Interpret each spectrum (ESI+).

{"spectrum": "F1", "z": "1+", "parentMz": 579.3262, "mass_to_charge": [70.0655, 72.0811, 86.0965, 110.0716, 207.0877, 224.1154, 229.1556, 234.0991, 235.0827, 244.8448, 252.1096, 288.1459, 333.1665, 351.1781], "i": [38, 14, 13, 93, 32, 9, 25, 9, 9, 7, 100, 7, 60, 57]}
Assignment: C26H43N8O7+; most likely C26H42N8O7 as [M+H]+. No structure assigned. (p = 0.99). RT = 2.1 min.
Peaks: 70.0655 C4H8N+ | 72.0811 C4H10N+ | 86.0965 C5H12N+ | 110.0716 C5H8N3+ | 207.0877 C9H11N4O2+ | 224.1154 C9H14N5O2+ | 229.1556 C11H21N2O3+ | 234.0991 C10H12N5O2+ | 252.1096 C10H14N5O3+ | 351.1781 C15H23N6O4+

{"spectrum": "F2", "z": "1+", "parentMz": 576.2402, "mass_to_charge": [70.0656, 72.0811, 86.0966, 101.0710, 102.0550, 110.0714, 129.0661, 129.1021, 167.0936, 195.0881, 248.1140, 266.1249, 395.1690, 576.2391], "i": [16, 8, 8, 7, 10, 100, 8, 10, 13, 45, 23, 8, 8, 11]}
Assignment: C25H34N7O9+; most likely C25H33N7O9 as [M+H]+. No structure assigned. Likely class: Polypeptides. (p = 0.96). RT = 0.4 min.
Structure candidates for C25H33N7O9 [M+H]+, most likely first: CC(NC(=O)CNC(=O)C(N)Cc1cnc[nH]1)C(=O)NC(CCC(=O)O)C(=O)NC(Cc1ccc(O)cc1)C(=O)O (in silico) (0.18) | not listed (0.82)
Peaks: 70.0656 C4H8N+ | 72.0811 C4H10N+ | 86.0966 C5H12N+ | 101.0710 C4H9N2O+ | 102.0550 C4H8NO2+ | 110.0714 C5H8N3+ | 129.0661 C5H9N2O2+ | 129.1021 C6H13N2O+ | 167.0936 C7H11N4O+ | 195.0881 C8H11N4O2+ | 576.2391 C25H34N7O9+ (precursor)

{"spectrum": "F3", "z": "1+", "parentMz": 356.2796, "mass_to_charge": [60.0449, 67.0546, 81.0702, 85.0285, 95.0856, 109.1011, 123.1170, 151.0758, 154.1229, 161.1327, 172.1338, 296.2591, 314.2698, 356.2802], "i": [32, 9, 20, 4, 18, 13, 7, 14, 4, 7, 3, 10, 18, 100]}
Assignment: The ion is C20H38NO4+. (p = 1.00). RT = 5.3 min.
Peaks: 60.0449 C2H6NO+ | 67.0546 C5H7+ | 81.0702 C6H9+ | 85.0285 C4H5O2+ | 95.0856 C7H11+ | 109.1011 C8H13+ | 123.1170 C9H15+ | 151.0758 C9H11O2+ | 154.1229 C9H16NO+ | 161.1327 C12H17+ | 172.1338 C9H18NO2+ | 296.2591 C18H34NO2+ | 314.2698 C18H36NO3+ | 356.2802 C20H38NO4+ (precursor)

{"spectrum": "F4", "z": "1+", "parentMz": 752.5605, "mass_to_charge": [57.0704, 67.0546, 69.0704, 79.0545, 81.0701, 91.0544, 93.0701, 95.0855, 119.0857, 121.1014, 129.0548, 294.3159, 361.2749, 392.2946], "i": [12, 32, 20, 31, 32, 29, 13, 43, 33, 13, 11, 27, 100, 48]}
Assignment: Tentative: PE O-38:5 (C43H78NO7P, [M+H]+). Class: ether phosphatidylethanolamine. RT = 8.3 min.
Peaks: 91.0544 C7H7+ | 93.0701 C7H9+ | 95.0855 C7H11+ | 119.0857 C9H11+ | 121.1014 C9H13+ | 129.0548 C6H9O3+ | 294.3159 C20H40N+ | 361.2749 C23H37O3+

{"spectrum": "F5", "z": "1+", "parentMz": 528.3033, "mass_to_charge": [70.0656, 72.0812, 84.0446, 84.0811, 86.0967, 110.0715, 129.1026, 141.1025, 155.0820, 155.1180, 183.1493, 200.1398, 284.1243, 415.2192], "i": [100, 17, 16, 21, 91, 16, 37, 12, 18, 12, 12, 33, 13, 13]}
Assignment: C24H42N5O8+; most likely C24H41N5O8 as [M+H]+. No structure assigned. (p = 0.95). RT = 2.8 min.
Peaks: 70.0656 C4H8N+ | 72.0812 C4H10N+ | 84.0446 C4H6NO+ | 84.0811 C5H10N+ | 86.0967 C5H12N+ | 110.0715 C5H8N3+ | 129.1026 C6H13N2O+ | 141.1025 C7H13N2O+ | 155.0820 C7H11N2O2+ | 155.1180 C8H15N2O+ | 183.1493 C10H19N2O+ | 200.1398 C9H18N3O2+ | 284.1243 C12H18N3O5+ | 415.2192 C18H31N4O7+

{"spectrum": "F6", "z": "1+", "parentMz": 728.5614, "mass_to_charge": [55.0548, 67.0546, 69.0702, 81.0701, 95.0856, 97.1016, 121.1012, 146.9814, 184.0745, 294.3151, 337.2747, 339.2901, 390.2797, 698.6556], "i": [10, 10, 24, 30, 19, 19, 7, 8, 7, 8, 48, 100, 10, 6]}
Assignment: The ion is C41H79NO7P+. Likely class: Glycerophospholipids. (p = 1.00). RT = 7.9 min.
Peaks: 55.0548 C4H7+ | 67.0546 C5H7+ | 69.0702 C5H9+ | 81.0701 C6H9+ | 95.0856 C7H11+ | 97.1016 C7H13+ | 121.1012 C9H13+ | 184.0745 C5H15NO4P+ | 294.3151 C20H40N+ | 337.2747 C21H37O3+ | 339.2901 C21H39O3+ | 390.2797 C27H36NO+

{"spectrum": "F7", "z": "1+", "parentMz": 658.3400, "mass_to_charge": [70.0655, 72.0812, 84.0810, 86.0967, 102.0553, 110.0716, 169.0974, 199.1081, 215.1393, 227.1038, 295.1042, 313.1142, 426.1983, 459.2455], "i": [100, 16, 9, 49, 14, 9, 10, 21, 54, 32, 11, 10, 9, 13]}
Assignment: C28H48N7O11+; most likely C28H47N7O11 as [M+H]+. No structure assigned. (p = 0.91). RT = 2.6 min.
Peaks: 70.0655 C4H8N+ | 72.0812 C4H10N+ | 84.0810 C5H10N+ | 86.0967 C5H12N+ | 102.0553 C4H8NO2+ | 110.0716 C5H8N3+ | 169.0974 C8H13N2O2+ | 199.1081 C9H15N2O3+ | 215.1393 C10H19N2O3+ | 295.1042 C12H15N4O5+ | 459.2455 C20H35N4O8+

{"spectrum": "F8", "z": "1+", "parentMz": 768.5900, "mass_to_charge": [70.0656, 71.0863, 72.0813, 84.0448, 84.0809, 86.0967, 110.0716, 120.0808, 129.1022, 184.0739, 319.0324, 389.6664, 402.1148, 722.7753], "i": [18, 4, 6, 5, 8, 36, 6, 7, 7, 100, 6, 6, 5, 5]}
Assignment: Level 3: PC O-36:4 | C44H82NO7P | [M+H]+. Sum composition; the individual chains are not resolved. RT = 7.2 min.
Peaks: 70.0656 C4H8N+ | 72.0813 C4H10N+ | 84.0448 C4H6NO+ | 84.0809 C5H10N+ | 86.0967 C5H12N+ | 120.0808 C8H10N+ | 184.0739 C5H15NO4P+

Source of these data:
Organism or sample type: Mus musculus
MS platform: Q Exactive
Study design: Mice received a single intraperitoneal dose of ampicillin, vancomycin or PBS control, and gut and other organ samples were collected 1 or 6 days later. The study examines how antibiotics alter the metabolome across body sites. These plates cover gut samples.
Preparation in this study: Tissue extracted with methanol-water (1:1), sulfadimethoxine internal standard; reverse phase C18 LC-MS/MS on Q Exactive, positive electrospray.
Extract: methanol-water (1:1)
Method: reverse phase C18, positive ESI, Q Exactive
Project: ABX 3D Mouse Plates 1-16
Keywords: 3DMouse
MassIVE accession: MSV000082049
